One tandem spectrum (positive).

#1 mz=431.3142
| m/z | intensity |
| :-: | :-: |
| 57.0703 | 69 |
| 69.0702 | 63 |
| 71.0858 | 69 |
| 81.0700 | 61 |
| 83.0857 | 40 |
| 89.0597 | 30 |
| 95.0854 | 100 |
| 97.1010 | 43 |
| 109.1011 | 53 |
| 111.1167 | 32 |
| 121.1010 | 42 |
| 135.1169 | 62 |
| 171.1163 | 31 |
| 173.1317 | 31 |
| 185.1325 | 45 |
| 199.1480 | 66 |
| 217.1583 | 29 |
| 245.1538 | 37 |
Ion formula C27H43O4+; adduct and structure open. This ion alone may not settle the call. RT = 7.1 min.
Assigned peaks: 245.1538 C16H21O2+; 217.1583 C15H21O+; 199.1480 C15H19+; 185.1325 C14H17+; 173.1317 C13H17+; 171.1163 C13H15+; 135.1169 C10H15+; 121.1010 C9H13+; 111.1167 C8H15+; 109.1011 C8H13+; 97.1010 C7H13+; 95.0854 C7H11+; 83.0857 C6H11+; 81.0700 C6H9+; 71.0858 C5H11+; 69.0702 C5H9+; 57.0703 C4H9+

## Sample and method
Source given for the study: environmental samples
Mass spectrometer: Q Exactive
Study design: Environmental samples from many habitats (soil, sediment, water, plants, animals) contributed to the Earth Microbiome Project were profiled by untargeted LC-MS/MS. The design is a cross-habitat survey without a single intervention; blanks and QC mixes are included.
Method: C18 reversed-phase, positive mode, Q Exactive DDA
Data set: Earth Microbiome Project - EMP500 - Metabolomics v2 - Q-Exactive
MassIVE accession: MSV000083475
